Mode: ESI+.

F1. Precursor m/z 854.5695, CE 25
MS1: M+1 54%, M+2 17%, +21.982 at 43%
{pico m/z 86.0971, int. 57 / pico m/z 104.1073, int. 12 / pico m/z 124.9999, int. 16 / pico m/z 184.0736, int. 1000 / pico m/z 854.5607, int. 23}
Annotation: [M+H]+ of PC 42:10, C50H80NO8P. Estimated probability 0.98. It comes off at 7.1 min.
Annotated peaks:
- m/z 86.0971 C5H12N+
- m/z 184.0736 C5H15NO4P+

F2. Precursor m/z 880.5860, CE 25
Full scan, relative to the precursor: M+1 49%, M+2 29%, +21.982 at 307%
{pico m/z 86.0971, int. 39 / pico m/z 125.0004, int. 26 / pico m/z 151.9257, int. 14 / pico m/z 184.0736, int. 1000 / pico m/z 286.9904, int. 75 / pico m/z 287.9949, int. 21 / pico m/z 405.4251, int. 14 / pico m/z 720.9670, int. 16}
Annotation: PC 44:11, C52H82NO8P, [M+H]+; phosphatidylcholine by its class-specific fragments. It comes off at 7.2 min.
Annotated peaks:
- m/z 184.0736 C5H15NO4P+

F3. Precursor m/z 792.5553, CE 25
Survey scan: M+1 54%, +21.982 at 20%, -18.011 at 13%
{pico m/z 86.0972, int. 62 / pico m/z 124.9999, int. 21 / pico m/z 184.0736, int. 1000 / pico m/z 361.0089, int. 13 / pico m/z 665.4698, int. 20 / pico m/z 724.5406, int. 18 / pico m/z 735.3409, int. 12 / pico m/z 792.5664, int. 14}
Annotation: Ion formula C45H79NO8P+; adduct and structure open. Class: Glycerophospholipids. Estimated probability 0.99. It comes off at 7.2 min.
Annotated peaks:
- m/z 86.0972 C5H12N+
- m/z 184.0736 C5H15NO4P+
- m/z 792.5664 C45H79NO8P+ precursor

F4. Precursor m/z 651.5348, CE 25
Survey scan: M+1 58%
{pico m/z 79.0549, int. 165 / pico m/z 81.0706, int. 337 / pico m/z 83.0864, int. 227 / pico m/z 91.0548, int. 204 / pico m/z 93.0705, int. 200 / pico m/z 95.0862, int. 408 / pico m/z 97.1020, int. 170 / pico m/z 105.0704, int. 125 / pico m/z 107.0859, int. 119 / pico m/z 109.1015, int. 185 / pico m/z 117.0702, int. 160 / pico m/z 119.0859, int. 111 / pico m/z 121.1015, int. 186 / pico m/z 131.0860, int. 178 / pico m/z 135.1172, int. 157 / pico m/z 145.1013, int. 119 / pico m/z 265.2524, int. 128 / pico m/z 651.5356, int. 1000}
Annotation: Ion formula probably C43H71O4+. It comes off at 7.3 min.
Annotated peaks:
- m/z 79.0549 C6H7+
- m/z 81.0706 C6H9+
- m/z 83.0864 C6H11+
- m/z 91.0548 C7H7+
- m/z 93.0705 C7H9+
- m/z 95.0862 C7H11+
- m/z 97.1020 C7H13+
- m/z 105.0704 C8H9+
- m/z 107.0859 C8H11+
- m/z 109.1015 C8H13+
- m/z 117.0702 C9H9+
- m/z 119.0859 C9H11+
- m/z 121.1015 C9H13+
- m/z 131.0860 C10H11+
- m/z 135.1172 C10H15+
- m/z 145.1013 C11H13+
- m/z 651.5356 C43H71O4+ precursor

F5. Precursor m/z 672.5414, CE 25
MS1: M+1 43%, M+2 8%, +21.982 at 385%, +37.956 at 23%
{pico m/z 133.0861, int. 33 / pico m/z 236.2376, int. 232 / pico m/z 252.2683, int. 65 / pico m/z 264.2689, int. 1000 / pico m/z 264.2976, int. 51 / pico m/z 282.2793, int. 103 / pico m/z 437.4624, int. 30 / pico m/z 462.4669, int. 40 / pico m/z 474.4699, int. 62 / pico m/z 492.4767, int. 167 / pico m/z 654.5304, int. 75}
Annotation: Fragments are those of a hexosylceramide. Mass fits HexCer 18:1;O2/14:0, C38H73NO8, as [M+H]+. It comes off at 7.3 min.
Annotated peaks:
- m/z 236.2376 C16H30N+
- m/z 264.2689 C18H34N+
- m/z 474.4699 C32H60NO+

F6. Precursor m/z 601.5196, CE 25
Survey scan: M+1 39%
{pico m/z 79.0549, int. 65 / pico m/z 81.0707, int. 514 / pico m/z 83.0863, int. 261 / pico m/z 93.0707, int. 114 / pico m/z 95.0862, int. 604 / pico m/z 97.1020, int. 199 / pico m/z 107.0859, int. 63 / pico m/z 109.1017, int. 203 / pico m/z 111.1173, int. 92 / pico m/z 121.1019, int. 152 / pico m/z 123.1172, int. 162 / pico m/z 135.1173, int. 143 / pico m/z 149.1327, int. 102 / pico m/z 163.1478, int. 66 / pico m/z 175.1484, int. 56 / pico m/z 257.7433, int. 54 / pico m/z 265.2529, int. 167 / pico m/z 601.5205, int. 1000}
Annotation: Ion formula C39H69O4+; adduct and structure open. Class: Glycerolipids. Estimated probability 1.00. It comes off at 7.4 min.
Annotated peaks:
- m/z 79.0549 C6H7+
- m/z 81.0707 C6H9+
- m/z 83.0863 C6H11+
- m/z 93.0707 C7H9+
- m/z 95.0862 C7H11+
- m/z 97.1020 C7H13+
- m/z 107.0859 C8H11+
- m/z 109.1017 C8H13+
- m/z 111.1173 C8H15+
- m/z 121.1019 C9H13+
- m/z 123.1172 C9H15+
- m/z 135.1173 C10H15+
- m/z 149.1327 C11H17+
- m/z 175.1484 C13H19+
- m/z 265.2529 C18H33O+
- m/z 601.5205 C39H69O4+ precursor

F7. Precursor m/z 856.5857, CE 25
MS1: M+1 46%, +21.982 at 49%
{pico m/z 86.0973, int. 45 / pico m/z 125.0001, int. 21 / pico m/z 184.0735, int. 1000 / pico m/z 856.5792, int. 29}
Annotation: [M+H]+ of PC 42:9, C50H82NO8P. Estimated probability 0.97. It comes off at 7.6 min.
Annotated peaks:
- m/z 86.0973 C5H12N+
- m/z 184.0735 C5H15NO4P+
- m/z 856.5792 C50H83NO8P+ precursor

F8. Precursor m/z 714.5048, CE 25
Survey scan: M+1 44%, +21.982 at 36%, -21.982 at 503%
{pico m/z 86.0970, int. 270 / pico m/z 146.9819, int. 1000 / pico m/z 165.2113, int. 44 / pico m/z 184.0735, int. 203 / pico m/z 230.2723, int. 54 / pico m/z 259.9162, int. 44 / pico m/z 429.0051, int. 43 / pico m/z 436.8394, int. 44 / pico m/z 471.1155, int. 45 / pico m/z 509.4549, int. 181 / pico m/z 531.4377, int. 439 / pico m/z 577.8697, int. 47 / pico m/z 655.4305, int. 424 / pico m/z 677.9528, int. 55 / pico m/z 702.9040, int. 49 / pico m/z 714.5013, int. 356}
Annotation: Ion C37H74NNaO8P+, likely [M+Na]+ of C37H74NO8P; structure open. Class: Glycerophospholipids. Estimated probability 0.96. It comes off at 7.6 min.
Annotated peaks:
- m/z 86.0970 C5H12N+
- m/z 146.9819 C2H5NaO4P+
- m/z 714.5013 C37H74NNaO8P+ precursor

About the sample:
Sample origin: Homo sapiens
Mass spectrometer: Thermo Q Exactive Orbitrap
Genotype: STBD1 knockdown (shSTBD1)
Medium: DMEM with 10% fetal bovine serum
Extract: methanol-chloroform lipid extraction
Strain: RCC4
Material: renal cancer cells
Method: positive ion mode
Data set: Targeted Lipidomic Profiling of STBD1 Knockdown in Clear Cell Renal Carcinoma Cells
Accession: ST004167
